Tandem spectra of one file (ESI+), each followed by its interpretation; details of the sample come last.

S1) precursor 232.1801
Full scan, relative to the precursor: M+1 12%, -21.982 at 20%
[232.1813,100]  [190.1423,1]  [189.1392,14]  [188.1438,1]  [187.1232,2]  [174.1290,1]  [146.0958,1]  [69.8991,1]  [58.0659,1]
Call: Best ion formula, uncertain: C14H22N3+. tR 19.0 min. Energy setting: 30.
Peak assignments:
  m/z 232.1813 C14H22N3+ precursor
  m/z 189.1392 C12H17N2+
  m/z 188.1438 C13H18N+
  m/z 187.1232 C12H15N2+
  m/z 174.1290 C12H16N+
  m/z 58.0659 C3H8N+

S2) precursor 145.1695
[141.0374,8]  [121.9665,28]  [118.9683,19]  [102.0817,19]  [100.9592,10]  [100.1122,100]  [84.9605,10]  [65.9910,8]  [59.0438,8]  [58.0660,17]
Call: Ion C8H21N2+, likely [M+H]+ of C8H20N2; structure open. Likely class: Organonitrogen compounds. tR 19.2 min. Energy setting: 30.
Peak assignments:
  m/z 100.1122 C6H14N+
  m/z 58.0660 C3H8N+

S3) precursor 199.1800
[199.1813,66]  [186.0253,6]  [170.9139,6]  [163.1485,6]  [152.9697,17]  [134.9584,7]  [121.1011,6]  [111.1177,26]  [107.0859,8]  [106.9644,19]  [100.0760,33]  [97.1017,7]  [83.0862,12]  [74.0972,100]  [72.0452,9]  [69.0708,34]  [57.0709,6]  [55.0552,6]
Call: Ion C11H23N2O+, likely [M+H]+ of C11H22N2O; structure open. tR 19.8 min. Energy setting: 30.
Peak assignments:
  m/z 199.1813 C11H23N2O+ precursor
  m/z 121.1011 C9H13+
  m/z 111.1177 C8H15+
  m/z 107.0859 C8H11+
  m/z 100.0760 C5H10NO+
  m/z 97.1017 C7H13+
  m/z 83.0862 C6H11+
  m/z 74.0972 C4H12N+
  m/z 72.0452 C3H6NO+
  m/z 69.0708 C5H9+
  m/z 57.0709 C4H9+
  m/z 55.0552 C4H7+
Structure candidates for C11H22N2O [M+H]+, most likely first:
  3-cyclohexyl-1,1-diethylurea, CCN(CC)C(=O)NC1CCCCC1 0.26
  not listed 0.74

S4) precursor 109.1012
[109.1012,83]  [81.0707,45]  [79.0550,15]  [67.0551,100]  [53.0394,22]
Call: Ion formula C8H13+; adduct and structure open. tR 19.9 min. Energy setting: 30.
Peak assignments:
  m/z 109.1012 C8H13+ precursor
  m/z 81.0707 C6H9+
  m/z 79.0550 C6H7+
  m/z 67.0551 C5H7+
  m/z 53.0394 C4H5+

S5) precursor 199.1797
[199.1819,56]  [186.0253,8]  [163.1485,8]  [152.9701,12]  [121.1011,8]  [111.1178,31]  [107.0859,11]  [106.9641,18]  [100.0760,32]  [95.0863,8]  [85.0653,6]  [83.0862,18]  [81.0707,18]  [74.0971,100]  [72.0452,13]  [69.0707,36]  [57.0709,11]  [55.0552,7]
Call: Ion C11H23N2O+, likely [M+H]+ of C11H22N2O; structure open. tR 20.0 min. Energy setting: 30.
Peak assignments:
  m/z 199.1819 C11H23N2O+ precursor
  m/z 121.1011 C9H13+
  m/z 111.1178 C8H15+
  m/z 107.0859 C8H11+
  m/z 100.0760 C5H10NO+
  m/z 95.0863 C7H11+
  m/z 85.0653 C5H9O+
  m/z 83.0862 C6H11+
  m/z 81.0707 C6H9+
  m/z 74.0971 C4H12N+
  m/z 72.0452 C3H6NO+
  m/z 69.0707 C5H9+
  m/z 57.0709 C4H9+
  m/z 55.0552 C4H7+
Structure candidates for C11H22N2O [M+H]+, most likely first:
  3-cyclohexyl-1,1-diethylurea, CCN(CC)C(=O)NC1CCCCC1 0.26
  not listed 0.74

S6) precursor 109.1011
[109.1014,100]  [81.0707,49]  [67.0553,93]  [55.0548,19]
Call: Ion formula C8H13+; adduct and structure open. tR 20.1 min. Energy setting: 30.
Peak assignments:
  m/z 109.1014 C8H13+ precursor
  m/z 81.0707 C6H9+
  m/z 67.0553 C5H7+
  m/z 55.0548 C4H7+

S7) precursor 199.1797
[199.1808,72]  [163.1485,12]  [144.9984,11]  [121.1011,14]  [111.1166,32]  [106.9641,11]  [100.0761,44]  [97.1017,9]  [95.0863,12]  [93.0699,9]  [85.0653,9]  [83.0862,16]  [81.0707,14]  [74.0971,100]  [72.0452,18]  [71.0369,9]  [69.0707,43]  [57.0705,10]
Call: Ion C11H23N2O+, likely [M+H]+ of C11H22N2O; structure open. tR 20.2 min. Energy setting: 30.
Peak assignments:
  m/z 199.1808 C11H23N2O+ precursor
  m/z 121.1011 C9H13+
  m/z 111.1166 C8H15+
  m/z 100.0761 C5H10NO+
  m/z 97.1017 C7H13+
  m/z 95.0863 C7H11+
  m/z 93.0699 C7H9+
  m/z 85.0653 C5H9O+
  m/z 83.0862 C6H11+
  m/z 81.0707 C6H9+
  m/z 74.0971 C4H12N+
  m/z 72.0452 C3H6NO+
  m/z 69.0707 C5H9+
  m/z 57.0705 C4H9+
Structure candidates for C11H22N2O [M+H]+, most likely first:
  3-cyclohexyl-1,1-diethylurea, CCN(CC)C(=O)NC1CCCCC1 0.26
  not listed 0.74

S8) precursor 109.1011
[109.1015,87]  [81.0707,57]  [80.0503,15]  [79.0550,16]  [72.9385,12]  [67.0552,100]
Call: Ion formula C8H13+; adduct and structure open. tR 20.3 min. Energy setting: 30.
Peak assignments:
  m/z 109.1015 C8H13+ precursor
  m/z 81.0707 C6H9+
  m/z 79.0550 C6H7+
  m/z 67.0552 C5H7+

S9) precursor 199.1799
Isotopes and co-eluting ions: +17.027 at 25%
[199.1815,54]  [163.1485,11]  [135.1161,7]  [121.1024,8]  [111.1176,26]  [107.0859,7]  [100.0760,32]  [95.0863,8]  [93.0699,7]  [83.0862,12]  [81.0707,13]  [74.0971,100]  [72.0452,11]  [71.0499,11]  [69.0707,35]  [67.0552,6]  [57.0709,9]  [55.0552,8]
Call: Ion C11H23N2O+, likely [M+H]+ of C11H22N2O; structure open. tR 20.5 min. Energy setting: 30.
Peak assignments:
  m/z 199.1815 C11H23N2O+ precursor
  m/z 121.1024 C9H13+
  m/z 111.1176 C8H15+
  m/z 107.0859 C8H11+
  m/z 100.0760 C5H10NO+
  m/z 95.0863 C7H11+
  m/z 93.0699 C7H9+
  m/z 83.0862 C6H11+
  m/z 81.0707 C6H9+
  m/z 74.0971 C4H12N+
  m/z 72.0452 C3H6NO+
  m/z 71.0499 C4H7O+
  m/z 69.0707 C5H9+
  m/z 67.0552 C5H7+
  m/z 57.0709 C4H9+
  m/z 55.0552 C4H7+
Structure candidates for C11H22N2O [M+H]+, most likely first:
  3-cyclohexyl-1,1-diethylurea, CCN(CC)C(=O)NC1CCCCC1 0.27
  not listed 0.73

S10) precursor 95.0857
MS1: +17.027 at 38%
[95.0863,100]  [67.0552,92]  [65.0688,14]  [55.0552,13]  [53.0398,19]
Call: Ion formula C7H11+; adduct and structure open. tR 20.6 min. Energy setting: 30.
Peak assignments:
  m/z 95.0863 C7H11+ precursor
  m/z 67.0552 C5H7+
  m/z 55.0552 C4H7+

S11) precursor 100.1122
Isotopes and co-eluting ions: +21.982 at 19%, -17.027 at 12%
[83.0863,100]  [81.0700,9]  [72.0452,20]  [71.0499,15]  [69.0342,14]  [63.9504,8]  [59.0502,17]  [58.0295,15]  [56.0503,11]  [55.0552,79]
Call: Ion C6H14N+, likely [M+H]+ of C6H13N; structure open. tR 20.6 min. Energy setting: 30.
Peak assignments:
  m/z 83.0863 C6H11+
  m/z 56.0503 C3H6N+
  m/z 55.0552 C4H7+
Structure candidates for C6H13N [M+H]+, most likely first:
  Cyclohexylamine, NC1CCCCC1 0.43
  not listed 0.57

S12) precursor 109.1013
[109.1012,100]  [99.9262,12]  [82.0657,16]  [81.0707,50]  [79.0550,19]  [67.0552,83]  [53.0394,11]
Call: Ion formula C8H13+; adduct and structure open. tR 20.7 min. Energy setting: 30.
Peak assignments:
  m/z 109.1012 C8H13+ precursor
  m/z 81.0707 C6H9+
  m/z 79.0550 C6H7+
  m/z 67.0552 C5H7+
  m/z 53.0394 C4H5+

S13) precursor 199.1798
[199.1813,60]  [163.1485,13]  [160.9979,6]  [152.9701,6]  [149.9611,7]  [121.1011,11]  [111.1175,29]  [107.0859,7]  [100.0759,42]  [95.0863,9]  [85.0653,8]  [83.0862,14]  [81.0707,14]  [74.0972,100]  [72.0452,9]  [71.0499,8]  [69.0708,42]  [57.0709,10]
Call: Ion C11H23N2O+, likely [M+H]+ of C11H22N2O; structure open. tR 20.9 min. Energy setting: 30.
Peak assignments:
  m/z 199.1813 C11H23N2O+ precursor
  m/z 121.1011 C9H13+
  m/z 111.1175 C8H15+
  m/z 107.0859 C8H11+
  m/z 100.0759 C5H10NO+
  m/z 95.0863 C7H11+
  m/z 85.0653 C5H9O+
  m/z 83.0862 C6H11+
  m/z 81.0707 C6H9+
  m/z 74.0972 C4H12N+
  m/z 72.0452 C3H6NO+
  m/z 71.0499 C4H7O+
  m/z 69.0708 C5H9+
  m/z 57.0709 C4H9+
Structure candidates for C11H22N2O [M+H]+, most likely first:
  3-cyclohexyl-1,1-diethylurea, CCN(CC)C(=O)NC1CCCCC1 0.26
  not listed 0.74

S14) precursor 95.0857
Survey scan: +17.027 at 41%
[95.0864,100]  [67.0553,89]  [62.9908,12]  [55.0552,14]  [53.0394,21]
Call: Ion formula C7H11+; adduct and structure open. tR 20.9 min. Energy setting: 30.
Peak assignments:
  m/z 95.0864 C7H11+ precursor
  m/z 67.0553 C5H7+
  m/z 55.0552 C4H7+
  m/z 53.0394 C4H5+

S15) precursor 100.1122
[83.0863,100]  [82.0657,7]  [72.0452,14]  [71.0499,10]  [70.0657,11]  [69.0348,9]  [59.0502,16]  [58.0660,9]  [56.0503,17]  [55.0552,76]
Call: Ion C6H14N+, likely [M+H]+ of C6H13N; structure open. Likely class: Organonitrogen compounds. tR 20.9 min. Energy setting: 30.
Peak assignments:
  m/z 83.0863 C6H11+
  m/z 70.0657 C4H8N+
  m/z 58.0660 C3H8N+
  m/z 56.0503 C3H6N+
  m/z 55.0552 C4H7+
Structure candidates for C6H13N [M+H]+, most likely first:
  Cyclohexylamine, NC1CCCCC1 0.39
  not listed 0.61

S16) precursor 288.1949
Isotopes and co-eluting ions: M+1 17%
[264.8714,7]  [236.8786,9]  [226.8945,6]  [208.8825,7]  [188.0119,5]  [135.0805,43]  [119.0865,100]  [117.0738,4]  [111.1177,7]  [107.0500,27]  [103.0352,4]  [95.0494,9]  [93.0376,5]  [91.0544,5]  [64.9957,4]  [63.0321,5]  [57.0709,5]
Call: Ion C18H26NO2+, likely [M+NH4]+ of C18H22O2; structure open. Likely class: Benzene and substituted derivatives. tR 21.0 min. Energy setting: 30.
Peak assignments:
  m/z 135.0805 C9H11O+
  m/z 119.0865 C9H11+
  m/z 111.1177 C8H15+
  m/z 107.0500 C7H7O+
  m/z 95.0494 C6H7O+
  m/z 91.0544 C7H7+
  m/z 57.0709 C4H9+
Structure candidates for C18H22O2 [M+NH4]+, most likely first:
  Dicumyl peroxide, CC(C)(OOC(C)(C)c1ccccc1)c1ccccc1 0.10
  not listed 0.90

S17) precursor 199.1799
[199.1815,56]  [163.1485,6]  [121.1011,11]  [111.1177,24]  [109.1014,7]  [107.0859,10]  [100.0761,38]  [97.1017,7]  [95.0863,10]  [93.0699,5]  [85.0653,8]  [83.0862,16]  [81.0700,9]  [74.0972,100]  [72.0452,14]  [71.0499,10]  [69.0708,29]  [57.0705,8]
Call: Ion C11H23N2O+, likely [M+H]+ of C11H22N2O; structure open. tR 21.1 min. Energy setting: 30.
Peak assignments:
  m/z 199.1815 C11H23N2O+ precursor
  m/z 121.1011 C9H13+
  m/z 111.1177 C8H15+
  m/z 109.1014 C8H13+
  m/z 107.0859 C8H11+
  m/z 100.0761 C5H10NO+
  m/z 97.1017 C7H13+
  m/z 95.0863 C7H11+
  m/z 93.0699 C7H9+
  m/z 85.0653 C5H9O+
  m/z 83.0862 C6H11+
  m/z 81.0700 C6H9+
  m/z 74.0972 C4H12N+
  m/z 72.0452 C3H6NO+
  m/z 71.0499 C4H7O+
  m/z 69.0708 C5H9+
  m/z 57.0705 C4H9+
Structure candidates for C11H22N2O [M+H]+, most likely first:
  3-cyclohexyl-1,1-diethylurea, CCN(CC)C(=O)NC1CCCCC1 0.27
  not listed 0.73

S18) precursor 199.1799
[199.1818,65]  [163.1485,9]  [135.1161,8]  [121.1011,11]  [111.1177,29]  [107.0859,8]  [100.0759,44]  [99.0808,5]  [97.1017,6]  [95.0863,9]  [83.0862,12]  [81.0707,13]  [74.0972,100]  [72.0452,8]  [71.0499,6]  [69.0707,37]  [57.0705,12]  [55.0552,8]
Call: Ion C11H23N2O+, likely [M+H]+ of C11H22N2O; structure open. tR 21.3 min. Energy setting: 30.
Peak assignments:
  m/z 199.1818 C11H23N2O+ precursor
  m/z 121.1011 C9H13+
  m/z 111.1177 C8H15+
  m/z 107.0859 C8H11+
  m/z 100.0759 C5H10NO+
  m/z 99.0808 C6H11O+
  m/z 97.1017 C7H13+
  m/z 95.0863 C7H11+
  m/z 83.0862 C6H11+
  m/z 81.0707 C6H9+
  m/z 74.0972 C4H12N+
  m/z 72.0452 C3H6NO+
  m/z 71.0499 C4H7O+
  m/z 69.0707 C5H9+
  m/z 57.0705 C4H9+
  m/z 55.0552 C4H7+
Structure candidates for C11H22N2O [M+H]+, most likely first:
  3-cyclohexyl-1,1-diethylurea, CCN(CC)C(=O)NC1CCCCC1 0.27
  not listed 0.73

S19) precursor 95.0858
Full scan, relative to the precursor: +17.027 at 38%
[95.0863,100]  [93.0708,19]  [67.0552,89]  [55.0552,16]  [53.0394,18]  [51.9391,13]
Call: Ion formula C7H11+; adduct and structure open. tR 21.3 min. Energy setting: 30.
Peak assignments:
  m/z 95.0863 C7H11+ precursor
  m/z 67.0552 C5H7+
  m/z 55.0552 C4H7+
  m/z 53.0394 C4H5+

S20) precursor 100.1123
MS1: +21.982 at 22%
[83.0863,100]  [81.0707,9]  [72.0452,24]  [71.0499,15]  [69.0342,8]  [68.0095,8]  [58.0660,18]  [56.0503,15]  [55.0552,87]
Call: Ion C6H14N+, likely [M+H]+ of C6H13N; structure open. tR 21.3 min. Energy setting: 30.
Peak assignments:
  m/z 83.0863 C6H11+
  m/z 58.0660 C3H8N+
  m/z 56.0503 C3H6N+
  m/z 55.0552 C4H7+
Structure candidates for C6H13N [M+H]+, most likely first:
  Cyclohexylamine, NC1CCCCC1 0.42
  not listed 0.58

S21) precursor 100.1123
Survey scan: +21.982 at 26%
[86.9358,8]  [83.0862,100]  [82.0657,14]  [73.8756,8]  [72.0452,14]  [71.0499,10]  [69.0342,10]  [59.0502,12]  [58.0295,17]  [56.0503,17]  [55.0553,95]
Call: Ion C6H14N+, likely [M+H]+ of C6H13N; structure open. tR 21.5 min. Energy setting: 30.
Peak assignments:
  m/z 83.0862 C6H11+
  m/z 56.0503 C3H6N+
  m/z 55.0553 C4H7+
Structure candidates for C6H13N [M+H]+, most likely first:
  Cyclohexylamine, NC1CCCCC1 0.43
  not listed 0.57

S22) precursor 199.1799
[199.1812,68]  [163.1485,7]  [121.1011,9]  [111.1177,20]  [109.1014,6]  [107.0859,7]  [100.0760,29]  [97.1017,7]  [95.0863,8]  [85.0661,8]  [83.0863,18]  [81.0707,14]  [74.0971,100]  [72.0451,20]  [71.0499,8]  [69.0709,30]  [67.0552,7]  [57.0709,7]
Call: Ion C11H23N2O+, likely [M+H]+ of C11H22N2O; structure open. Likely class: Organic carbonic acids and derivatives. tR 21.6 min. Energy setting: 30.
Peak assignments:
  m/z 199.1812 C11H23N2O+ precursor
  m/z 121.1011 C9H13+
  m/z 111.1177 C8H15+
  m/z 109.1014 C8H13+
  m/z 107.0859 C8H11+
  m/z 100.0760 C5H10NO+
  m/z 97.1017 C7H13+
  m/z 95.0863 C7H11+
  m/z 85.0661 C5H9O+
  m/z 83.0863 C6H11+
  m/z 81.0707 C6H9+
  m/z 74.0971 C4H12N+
  m/z 72.0451 C3H6NO+
  m/z 71.0499 C4H7O+
  m/z 69.0709 C5H9+
  m/z 67.0552 C5H7+
  m/z 57.0709 C4H9+
Structure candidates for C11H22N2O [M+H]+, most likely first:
  3-cyclohexyl-1,1-diethylurea, CCN(CC)C(=O)NC1CCCCC1 0.27
  not listed 0.73

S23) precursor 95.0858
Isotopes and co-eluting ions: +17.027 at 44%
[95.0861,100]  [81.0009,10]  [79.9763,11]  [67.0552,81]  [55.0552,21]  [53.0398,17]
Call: Ion formula C7H11+; adduct and structure open. tR 21.6 min. Energy setting: 30.
Peak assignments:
  m/z 95.0861 C7H11+ precursor
  m/z 67.0552 C5H7+
  m/z 55.0552 C4H7+

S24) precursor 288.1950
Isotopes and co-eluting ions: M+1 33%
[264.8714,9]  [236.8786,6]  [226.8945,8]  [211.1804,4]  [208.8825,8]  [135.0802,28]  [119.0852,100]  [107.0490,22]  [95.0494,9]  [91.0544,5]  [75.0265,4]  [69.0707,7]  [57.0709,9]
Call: Ion C18H26NO2+, likely [M+NH4]+ of C18H22O2; structure open. tR 21.6 min. Energy setting: 30.
Peak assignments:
  m/z 135.0802 C9H11O+
  m/z 119.0852 C9H11+
  m/z 107.0490 C7H7O+
  m/z 95.0494 C6H7O+
  m/z 91.0544 C7H7+
  m/z 69.0707 C5H9+
  m/z 57.0709 C4H9+
Structure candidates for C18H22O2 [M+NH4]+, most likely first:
  Dicumyl peroxide, CC(C)(OOC(C)(C)c1ccccc1)c1ccccc1 0.10
  not listed 0.90

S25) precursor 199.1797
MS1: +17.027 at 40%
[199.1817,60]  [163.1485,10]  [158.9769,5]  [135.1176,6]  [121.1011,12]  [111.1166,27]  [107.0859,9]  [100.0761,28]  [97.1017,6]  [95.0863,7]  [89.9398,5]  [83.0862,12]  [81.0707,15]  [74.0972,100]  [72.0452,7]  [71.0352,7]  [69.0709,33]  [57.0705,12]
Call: Ion C11H23N2O+, likely [M+H]+ of C11H22N2O; structure open. Likely class: Organic carbonic acids and derivatives. tR 21.8 min. Energy setting: 30.
Peak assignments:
  m/z 199.1817 C11H23N2O+ precursor
  m/z 135.1176 C10H15+
  m/z 121.1011 C9H13+
  m/z 111.1166 C8H15+
  m/z 107.0859 C8H11+
  m/z 100.0761 C5H10NO+
  m/z 97.1017 C7H13+
  m/z 95.0863 C7H11+
  m/z 83.0862 C6H11+
  m/z 81.0707 C6H9+
  m/z 74.0972 C4H12N+
  m/z 72.0452 C3H6NO+
  m/z 69.0709 C5H9+
  m/z 57.0705 C4H9+
Structure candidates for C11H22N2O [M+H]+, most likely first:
  3-cyclohexyl-1,1-diethylurea, CCN(CC)C(=O)NC1CCCCC1 0.26
  not listed 0.74

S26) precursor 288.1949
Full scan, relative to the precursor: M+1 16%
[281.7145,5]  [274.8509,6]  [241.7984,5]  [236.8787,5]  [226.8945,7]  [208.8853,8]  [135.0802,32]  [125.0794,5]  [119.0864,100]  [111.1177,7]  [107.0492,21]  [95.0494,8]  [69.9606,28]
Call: Ion C18H26NO2+, likely [M+NH4]+ of C18H22O2; structure open. tR 22.0 min. Energy setting: 30.
Peak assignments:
  m/z 135.0802 C9H11O+
  m/z 119.0864 C9H11+
  m/z 111.1177 C8H15+
  m/z 107.0492 C7H7O+
  m/z 95.0494 C6H7O+
Structure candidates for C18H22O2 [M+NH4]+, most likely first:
  Dicumyl peroxide, CC(C)(OOC(C)(C)c1ccccc1)c1ccccc1 0.10
  not listed 0.90

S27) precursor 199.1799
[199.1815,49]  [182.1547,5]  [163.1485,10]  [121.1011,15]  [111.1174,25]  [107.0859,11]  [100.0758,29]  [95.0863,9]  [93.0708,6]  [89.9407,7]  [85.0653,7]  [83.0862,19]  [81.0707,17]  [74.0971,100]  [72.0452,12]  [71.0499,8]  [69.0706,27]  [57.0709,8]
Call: Ion C11H23N2O+, likely [M+H]+ of C11H22N2O; structure open. tR 22.0 min. Energy setting: 30.
Peak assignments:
  m/z 199.1815 C11H23N2O+ precursor
  m/z 182.1547 C11H20NO+
  m/z 121.1011 C9H13+
  m/z 111.1174 C8H15+
  m/z 107.0859 C8H11+
  m/z 100.0758 C5H10NO+
  m/z 95.0863 C7H11+
  m/z 93.0708 C7H9+
  m/z 85.0653 C5H9O+
  m/z 83.0862 C6H11+
  m/z 81.0707 C6H9+
  m/z 74.0971 C4H12N+
  m/z 72.0452 C3H6NO+
  m/z 71.0499 C4H7O+
  m/z 69.0706 C5H9+
  m/z 57.0709 C4H9+
Structure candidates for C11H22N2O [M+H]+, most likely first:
  3-cyclohexyl-1,1-diethylurea, CCN(CC)C(=O)NC1CCCCC1 0.26
  not listed 0.74

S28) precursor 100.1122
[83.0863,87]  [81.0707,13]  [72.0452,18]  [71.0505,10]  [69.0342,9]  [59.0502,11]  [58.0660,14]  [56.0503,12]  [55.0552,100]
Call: Ion C6H14N+, likely [M+H]+ of C6H13N; structure open. tR 22.1 min. Energy setting: 30.
Peak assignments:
  m/z 83.0863 C6H11+
  m/z 58.0660 C3H8N+
  m/z 56.0503 C3H6N+
  m/z 55.0552 C4H7+
Structure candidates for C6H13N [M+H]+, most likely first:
  Cyclohexylamine, NC1CCCCC1 0.42
  not listed 0.58

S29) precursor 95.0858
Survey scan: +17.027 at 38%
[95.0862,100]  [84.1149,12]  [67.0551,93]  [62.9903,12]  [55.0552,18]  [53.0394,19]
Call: Ion formula C7H11+; adduct and structure open. tR 22.2 min. Energy setting: 30.
Peak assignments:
  m/z 95.0862 C7H11+ precursor
  m/z 67.0551 C5H7+
  m/z 55.0552 C4H7+
  m/z 53.0394 C4H5+

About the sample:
Species: Homo sapiens
Instrument: Agilent 6545 QTOF
Material: breast cancer cells
Genotype: control (empty vector)
Strain: MDA-MB-231
Extract: 80% methanol
This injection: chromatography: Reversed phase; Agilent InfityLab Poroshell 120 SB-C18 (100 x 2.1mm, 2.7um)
Dataset: Transcriptional regulation of amino acid metabolism by KDM2B
Repository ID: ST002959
